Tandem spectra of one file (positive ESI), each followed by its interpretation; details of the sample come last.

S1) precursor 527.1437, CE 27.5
527.1437, 100 precursor
229.0383, 94
301.0593, 91
255.0540, 70
237.0432, 40 C6H7F2N4O4+
455.1226, 37
247.0490, 32
283.0488, 30
211.0277, 23 C4H5F2N4O4+
201.0436, 15
319.0699, 15
509.1328, 15 C19H19F2N8O7+ loss of H2O
273.0649, 14
183.0327, 14
56.9656, 13
265.0381, 10
481.1370, 10 C18H20FN7O8+•
239.0591, 10 C6H9F2N4O4+
219.0332, 8 C6H5F2N4O3+
405.0980, 6
193.0175, 5 C4H3F2N4O3+
211.0633, 5
257.0699, 5
193.0540, 4 C5H7F2N4O2+
165.0220, 4
437.1119, 3
199.0285, 3
169.0180, 3
Annotation: Formula C19H20F2N8O8 ([M+H]+), rings plus double bonds: 13. No structure assigned.

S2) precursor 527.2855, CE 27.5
347.2216, 100 C21H31O4+
143.0855, 48 C11H11+
145.1013, 42 C11H13+
131.0856, 40 C10H11+
273.1848, 37 C18H25O2+
91.0548, 34 C7H7+
105.0704, 30 C8H9+
81.0705, 27 C6H9+
93.0704, 26 C7H9+
79.0549, 22 C6H7+
117.0703, 19 C9H9+
255.1744, 18 C18H23O+
67.0551, 17 C5H7+
119.0858, 17 C9H11+
55.0551, 17 C4H7+
95.0861, 17 C7H11+
61.0292, 15 C2H5O2+
157.1012, 15 C12H13+
237.1638, 14 C18H21+
85.0290, 14 C4H5O2+
129.0701, 13 C10H9+
107.0859, 13 C8H11+
171.1167, 12 C13H15+
195.1169, 12 C15H15+
133.1014, 11 C10H13+
159.1165, 11 C12H15+
128.0623, 11 C10H8+•
169.1011, 9 C13H13+
Annotation: The ion is C27H43O10+.

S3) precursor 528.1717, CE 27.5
153.0182, 100 C7H5O4+
287.0912, 23 C16H15O5+
161.0597, 14 C10H9O2+
137.0597, 12 C8H9O2+
213.0394, 10 C9H9O6+
203.0703, 10 C12H11O3+
85.0290, 9 C4H5O2+
255.0499, 8 C11H11O7+
221.0809, 8 C12H13O4+
305.1019, 6 C16H17O6+
103.0394, 6 C4H7O3+
143.0339, 5 C6H7O4+
199.0753, 4 C13H11O2+
175.0755, 4 C11H11O2+
315.0711, 4 C13H15O9+
127.0391, 4
171.0289, 4
227.0698, 4
195.0290, 3
263.0912, 3
125.0234, 3
79.0185, 2
245.0806, 2
217.0855, 2
97.0288, 2
213.0909, 2
Annotation: C23H30NO13+; most likely C23H26O13 as [M+NH4]+. No structure assigned.
Possible structures for C23H26O13 [M+NH4]+ (probability): 0.43 COc1cc(C2OC3C(OC2CO)OC(COC(=O)c2cc(O)c(O)c(O)c2)C(O)C3O)ccc1O; 0.13 COc1cc(C2OC3C(OC2COC(=O)c2cc(O)c(O)c(O)c2)OC(CO)C(O)C3O)ccc1O; 0.44 not listed

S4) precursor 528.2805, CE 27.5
157.1012, 100 C12H13+
199.1481, 62 C15H19+
142.0779, 20 C11H10+•
85.0290, 18 C4H5O2+
143.0856, 18 C11H11+
171.1169, 15 C13H15+
73.0291, 15 C3H5O2+
115.0392, 15 C5H7O3+
97.0289, 15 C5H5O2+
69.0343, 12 C4H5O+
133.0497, 10 C5H9O4+
217.1588, 7 C15H21O+
57.0343, 7 C3H5O+
156.0933, 5
145.0496, 5 C6H9O4+
127.0391, 5 C6H7O3+
87.0445, 5 C4H7O2+
61.0292, 3
170.1087, 3
331.1907, 3
158.1049, 3
128.0624, 3
150.0761, 3
163.0604, 3
57.0708, 3
295.1026, 3
141.0702, 2
105.0703, 2
Annotation: C26H42NO10+; most likely C26H38O10 as [M+NH4]+. No structure assigned.

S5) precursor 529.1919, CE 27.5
135.0805, 100 C9H11O+
233.1172, 62 C14H17O3+
263.1278, 51 C15H19O4+
245.1173, 40 C15H17O3+
187.1116, 39 C13H15O+
215.1067, 27 C14H15O2+
173.0962, 14 C12H13O+
85.0291, 13 C4H5O2+
159.1169, 12 C12H15+
203.1066, 11 C13H15O2+
69.0343, 9 C4H5O+
227.1072, 8 C15H15O2+
199.1121, 8 C14H15O+
87.0082, 8 C3H3O3+
127.0390, 8 C6H7O3+
97.0291, 8 C5H5O2+
81.0341, 7 C5H5O+
172.0883, 7
109.0287, 7 C6H5O2+
159.0806, 7 C11H11O+
217.1221, 7 C14H17O2+
156.0933, 6
97.0654, 4 C6H9O+
119.0858, 4
107.0858, 4
111.0443, 4
145.0497, 4
91.0547, 3
Annotation: The ion is C24H33O13+.

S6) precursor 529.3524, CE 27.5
167.0703, 100 C9H11O3+
139.0753, 44 C8H11O2+
151.0753, 11 C9H11O2+
137.0596, 11 C8H9O2+
177.0910, 6 C11H13O2+
135.0802, 5 C9H11O+
497.3250, 5 C31H45O5+ loss of CH4O
124.0520, 4
163.0755, 3
191.1070, 3
153.0551, 2
165.0907, 2
181.0861, 2
109.0651, 2
79.0546, 2
91.0549, 2
Annotation: Tentative composition C32H49O6+.

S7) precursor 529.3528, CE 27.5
529.3531, 100 precursor
511.3415, 56 C32H47O5+ loss of H2O
399.2163, 56 C24H31O5+
287.0912, 54 C16H15O5+
259.0601, 52 C14H11O5+
273.0754, 48 C15H13O5+
263.1641, 41 C16H23O3+
274.0830, 41 C15H14O5+•
386.2097, 40 C23H30O5+•
137.0598, 34 C8H9O2+
385.2008, 31 C23H29O5+
255.0656, 26 C15H11O4+
153.0544, 24 C8H9O3+
167.0704, 24 C9H11O3+
241.0857, 23 C15H13O3+
227.0702, 21 C14H11O3+
69.0707, 19 C5H9+
269.0817, 17 C16H13O4+
256.0730, 16 C15H12O4+•
289.0712, 16 C15H13O6+
272.0684, 16 C15H12O5+•
381.2068, 15
402.2032, 15 C23H30O6+•
125.0599, 15 C7H9O2+
498.3329, 14 C31H46O5+•
243.0653, 14 C14H11O4+
55.0551, 13 C4H7+
257.0806, 13 C15H13O4+
Annotation: Tentative composition C32H49O6+.

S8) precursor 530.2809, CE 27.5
229.1433, 100 C12H21O4+
87.0447, 85 C4H7O2+
109.1016, 53 C8H13+
67.0551, 52 C5H7+
59.0500, 36 C3H7O+
173.1174, 35 C9H17O3+
486.2478, 14
55.0552, 14 C4H7+
361.0238, 14
81.0706, 13 C6H9+
57.0344, 13 C3H5O+
257.1384, 12 C13H21O5+
282.1850, 11 C19H24NO+
125.0963, 10 C8H13O+
333.1909, 9 C16H29O7+
310.1794, 8
97.1018, 8 C7H13+
209.0450, 8 C10H9O5+
83.0863, 8 C6H11+
85.0291, 7 C4H5O2+
444.2364, 7
95.0861, 7 C7H11+
93.0705, 6 C7H9+
70.0660, 6
79.0551, 6 C6H7+
155.1068, 6 C9H15O2+
91.0547, 6 C7H7+
119.0859, 5 C9H11+
Annotation: C22H44NO13+; most likely C22H40O13 as [M+NH4]+. No structure assigned.

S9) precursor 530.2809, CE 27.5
91.0548, 100 C7H7+
229.1433, 98 C12H21O4+
87.0447, 88 C4H7O2+
67.0550, 61 C5H7+
109.1015, 58 C8H13+
173.1173, 41 C9H17O3+
55.0551, 30 C4H7+
59.0500, 30 C3H7O+
125.0963, 26 C8H13O+
333.1909, 23 C16H29O7+
97.1017, 23 C7H13+
81.0706, 18 C6H9+
79.0550, 17 C6H7+
85.0290, 16 C4H5O2+
57.0344, 16 C3H5O+
83.0860, 15 C6H11+
99.0444, 14 C5H7O2+
107.0857, 10 C8H11+
217.1427, 9 C11H21O4+
71.0498, 9 C4H7O+
81.0342, 8 C5H5O+
155.1066, 7 C9H15O2+
265.1442, 7 C15H21O4+
95.0865, 7 C7H11+
315.1800, 7
83.0497, 7 C5H7O+
93.0704, 7 C7H9+
143.1067, 6 C8H15O2+
Annotation: C22H44NO13+; most likely C22H40O13 as [M+NH4]+. No structure assigned.

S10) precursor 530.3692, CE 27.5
81.0706, 100 C6H9+
67.0551, 78 C5H7+
437.2902, 65 C25H41O6+ loss of C3H11NO2
463.3053, 60 C27H43O6+ loss of CH9NO2
93.0704, 45 C7H9+
269.1750, 40 C15H25O4+
495.3342, 33
79.0549, 32 C6H7+
107.0860, 26 C8H11+
71.0499, 25 C4H7O+
91.0549, 25 C7H7+
95.0861, 19 C7H11+
89.0604, 18
149.1327, 18 C11H17+
57.0708, 18 C4H9+
55.0551, 17 C4H7+
301.2001, 17 C16H29O5+
133.1012, 16 C10H13+
69.0707, 16 C5H9+
83.0863, 14 C6H11+
87.0447, 13 C4H7O2+
109.1017, 12 C8H13+
159.1169, 12 C12H15+
451.3055, 11 C26H43O6+ loss of C2H9NO2
105.0702, 11 C8H9+
123.1169, 11 C9H15+
57.0344, 11 C3H5O+
121.1015, 11 C9H13+
Annotation: C28H52NO8+; most likely C28H48O8 as [M+NH4]+. No structure assigned.

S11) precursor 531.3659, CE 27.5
513.3552, 100 C30H50NaO5+ loss of H2O
457.3289, 29 C27H46NaO4+ loss of C3H6O2
514.3630, 11 C30H51NaO5+•
531.3629, 7 precursor
331.2259, 4
81.0706, 3
93.0707, 3
67.0550, 3
444.3210, 3
79.0549, 2
261.2221, 2
95.0861, 2
223.1302, 2
320.1970, 2
Annotation: C30H52NaO6+; most likely C30H52O6 as [M+Na]+. No structure assigned.
Possible structures for C30H52O6 [M+Na]+ (probability): 0.39 CC(C)=CCCC1(C)OC(C)(C2CCC(C3(C)CCC(C4(C)CCC(C(C)(C)O)O4)O3)O2)CCC1O; 0.07 CC(C)=CCCC(C)(O)C1CCC(C)(C2CCC(C3(C)CCC(C(C)(O)CC=CC(C)(C)O)O3)O2)O1; 0.04 CC(=CCCC(C)(O)C1CCC(C2(C)CCC(C3(C)CCC(C(C)(C)O)O3)O2)O1)CCC1OC1(C)C; 0.50 not listed

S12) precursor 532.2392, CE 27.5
227.1277, 100 C12H19O4+
169.0860, 58 C9H13O3+
163.1118, 50 C11H15O+
107.0859, 34 C8H11+
209.1172, 34 C12H17O3+
353.1590, 32 C18H25O7+
191.1063, 28 C12H15O2+
93.0704, 24 C7H9+
371.1699, 24 C18H27O8+
109.0287, 21 C6H5O2+
121.1014, 20 C9H13+
145.1013, 20 C11H13+
81.0342, 20 C5H5O+
127.0390, 19 C6H7O3+
105.0702, 19 C8H9+
167.1064, 16 C10H15O2+
81.0705, 16 C6H9+
139.0391, 14 C7H7O3+
69.0343, 13 C4H5O+
135.1170, 12 C10H15+
181.1224, 12 C11H17O2+
121.0652, 11 C8H9O+
95.0858, 11 C7H11+
55.0188, 10 C3H3O+
109.0652, 10 C7H9O+
97.0652, 10 C6H9O+
99.0444, 10 C5H7O2+
79.0548, 9 C6H7+
Annotation: Tentative composition C24H38NO12+.

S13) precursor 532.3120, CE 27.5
119.0858, 100 C9H11+
105.0703, 98 C8H9+
147.1169, 96 C11H15+
203.1795, 78 C15H23+
95.0860, 73 C7H11+
109.1015, 57 C8H13+
133.1013, 51 C10H13+
115.0393, 49 C5H7O3+
107.0860, 48 C8H11+
69.0343, 44 C4H5O+
81.0706, 43 C6H9+
161.1326, 43 C12H17+
93.0705, 40 C7H9+
91.0548, 39 C7H7+
133.0496, 37 C5H9O4+
85.0291, 37 C4H5O2+
97.0290, 36 C5H5O2+
73.0292, 33 C3H5O2+
121.1014, 26 C9H13+
67.0550, 25 C5H7+
79.0549, 21 C6H7+
57.0344, 19 C3H5O+
87.0447, 17 C4H7O2+
123.1172, 13 C9H15+
127.0390, 13 C6H7O3+
175.1478, 12 C13H19+
55.0551, 11 C4H7+
150.0766, 11 C5H12NO4+
Annotation: C26H46NO10+; most likely C26H42O10 as [M+NH4]+. No structure assigned. Likely class: Prenol lipids.

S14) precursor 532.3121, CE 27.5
203.1797, 100 C15H23+
93.0705, 95 C7H9+
147.1168, 92 C11H15+
95.0861, 83 C7H11+
105.0704, 80 C8H9+
107.0860, 73 C8H11+
133.1015, 65 C10H13+
91.0548, 64 C7H7+
109.1016, 63 C8H13+
121.1015, 57 C9H13+
81.0706, 54 C6H9+
119.0858, 54 C9H11+
115.0394, 51 C5H7O3+
79.0550, 46 C6H7+
69.0343, 45 C4H5O+
67.0551, 45 C5H7+
85.0290, 40 C4H5O2+
133.0497, 37 C5H9O4+
97.0289, 37 C5H5O2+
87.0448, 28 C4H7O2+
161.1329, 21 C12H17+
57.0343, 16 C3H5O+
175.1485, 16 C13H19+
135.1170, 15 C10H15+
123.1172, 15 C9H15+
55.0551, 13 C4H7+
150.0765, 12 C5H12NO4+
97.1016, 11 C7H13+
Annotation: C26H46NO10+; most likely C26H42O10 as [M+NH4]+. No structure assigned.

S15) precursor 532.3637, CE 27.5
515.3364, 100 C31H47O6+ loss of NH3
137.0597, 88 C8H9O2+
140.0468, 29 C7H8O3+•
167.0703, 20 C9H11O3+
152.0468, 17 C8H8O3+•
483.3104, 16 C30H43O5+ loss of CH7NO
163.0752, 15 C10H11O2+
151.0755, 15 C9H11O2+
153.0546, 14 C8H9O3+
123.0444, 14 C7H7O2+
139.0754, 10 C8H11O2+
155.0701, 10 C8H11O3+
465.3002, 10 C30H41O4+ loss of CH9NO2
177.0911, 8 C11H13O2+
81.0705, 7 C6H9+
107.0495, 6 C7H7O+
69.0707, 5 C5H9+
175.0753, 5 C11H11O2+
79.0548, 5 C6H7+
67.0549, 5 C5H7+
125.0598, 5 C7H9O2+
55.0550, 4 C4H7+
95.0496, 4 C6H7O+
95.0860, 4 C7H11+
121.0646, 4 C8H9O+
203.1064, 4
516.3389, 3
109.0651, 3
Annotation: C31H50NO6+; most likely C31H46O6 as [M+NH4]+. No structure assigned.

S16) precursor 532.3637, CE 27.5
137.0598, 100 C8H9O2+
515.3372, 27 C31H47O6+ loss of NH3
483.3108, 26 C30H43O5+ loss of CH7NO
465.3000, 14 C30H41O4+ loss of CH9NO2
167.0705, 10 C9H11O3+
139.0754, 9 C8H11O2+
123.0443, 9 C7H7O2+
109.0651, 8 C7H9O+
163.0757, 8 C10H11O2+
151.0754, 7 C9H11O2+
79.0550, 7 C6H7+
153.0545, 6 C8H9O3+
177.0909, 5 C11H13O2+
169.0494, 5 C8H9O4+
140.0470, 5
81.0704, 5 C6H9+
125.0602, 5 C7H9O2+
107.0494, 5 C7H7O+
175.0754, 3
67.0550, 3
501.2817, 3
69.0706, 3
95.0860, 3
95.0495, 2
183.0651, 2
55.0551, 2
433.2751, 2
203.1061, 2
Annotation: C31H50NO6+; most likely C31H46O6 as [M+NH4]+. No structure assigned.

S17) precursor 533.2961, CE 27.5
203.1796, 100 C15H23+
221.1900, 39 C15H25O+
95.0860, 22 C7H11+
81.0706, 20 C6H9+
85.0291, 19 C4H5O2+
97.0290, 18 C5H5O2+
147.1170, 16 C11H15+
69.0343, 16
115.0392, 16 C5H7O3+
107.0860, 15 C8H11+
133.0497, 13 C5H9O4+
109.1015, 12 C8H13+
93.0705, 10 C7H9+
121.1014, 9
119.0859, 8 C9H11+
105.0702, 8 C8H9+
123.1169, 8
67.0553, 7
161.1331, 7 C12H17+
145.0495, 7 C6H9O4+
127.0391, 6 C6H7O3+
133.1014, 6
239.2004, 6 C15H27O2+
87.0447, 5 C4H7O2+
73.0291, 5
79.0549, 5 C6H7+
383.2413, 4
57.0343, 4
Annotation: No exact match. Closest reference: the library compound, CC12CCC(C(OC3OC(COC4OCC(O)(CO)C4O)C(O)C(O)C3O)C1)C(C)(C)O2 ([M+H]+ 465.2330), shifted by +68.0626 (+C5H8). That gives C26H44O11 ([M+H]+). The link is tentative.

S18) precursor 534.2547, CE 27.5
233.1536, 100 C15H21O2+
93.0704, 72 C7H9+
133.1014, 65 C10H13+
85.0291, 63 C4H5O2+
127.0391, 60 C6H7O3+
105.0702, 60 C8H9+
119.0858, 54 C9H11+
81.0705, 49 C6H9+
187.1481, 44 C14H19+
95.0860, 42 C7H11+
81.0341, 40 C5H5O+
251.1647, 40 C15H23O3+
87.0082, 40 C3H3O3+
145.1012, 39 C11H13+
215.1424, 39 C15H19O+
97.0290, 37 C5H5O2+
109.0287, 36 C6H5O2+
107.0859, 35 C8H11+
159.1169, 32 C12H15+
69.0343, 30 C4H5O+
91.0547, 29 C7H7+
131.0855, 27 C10H11+
121.1015, 27 C9H13+
105.0186, 25 C3H5O4+
99.0447, 24 C5H7O2+
145.0495, 24 C6H9O4+
147.1167, 21 C11H15+
67.0551, 20 C5H7+
Annotation: C24H40NO12+; most likely C24H36O12 as [M+NH4]+. No structure assigned.

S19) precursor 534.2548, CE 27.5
193.1223, 100 C12H17O2+
137.0597, 52
85.0290, 32 C4H5O2+
69.0706, 15
145.0495, 15 C6H9O4+
97.0289, 9 C5H5O2+
127.0391, 8 C6H7O3+
125.0599, 7 C7H9O2+
69.0343, 6 C4H5O+
217.1221, 6 C14H17O2+
163.0603, 5 C6H11O5+
259.1327, 4 C16H19O3+
61.0292, 4 C2H5O2+
319.1548, 3
81.0341, 3 C5H5O+
235.1326, 3 C14H19O3+
109.0288, 3 C6H5O2+
107.0496, 2 C7H7O+
57.0343, 2 C3H5O+
109.0650, 2
Annotation: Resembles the [M+NH4]+ spectrum of Orcinol gentiobioside (Cc1cc(O)cc(OC2OC(COC3OC(CO)C(O)C(O)C3O)C(O)C(O)C2O)c1, m/z 466.1919); the precursor differs by +C5H8. So [M+NH4]+ of C24H36O12. The link is tentative.

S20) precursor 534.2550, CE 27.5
193.1224, 100 C12H17O2+
137.0598, 56 C8H9O2+
85.0291, 28 C4H5O2+
251.1647, 20 C15H23O3+
151.0757, 14 C9H11O2+
233.1534, 14 C15H21O2+
127.0393, 13 C6H7O3+
95.0860, 13 C7H11+
145.0497, 13 C6H9O4+
81.0706, 11 C6H9+
69.0342, 10 C4H5O+
97.0292, 10 C5H5O2+
69.0708, 9 C5H9+
81.0341, 8 C5H5O+
187.1485, 7 C14H19+
204.1835, 6
107.0859, 6 C8H11+
109.0289, 6 C6H5O2+
93.0705, 5 C7H9+
67.0550, 5 C5H7+
235.1328, 5 C14H19O3+
105.0702, 5 C8H9+
109.1018, 5 C8H13+
147.1171, 5 C11H15+
178.0499, 5 C9H8NO3+
205.1591, 5 C14H21O+
133.1014, 5 C10H13+
145.1016, 5 C11H13+
Annotation: C24H40NO12+; most likely C24H36O12 as [M+NH4]+. No structure assigned.

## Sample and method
Organism listed for the study: Ardisia japonica
Acquired on: Q Exactive
Dataset: Reference metabolome of Ardisia japonica, several tissues, redundant spectra removed
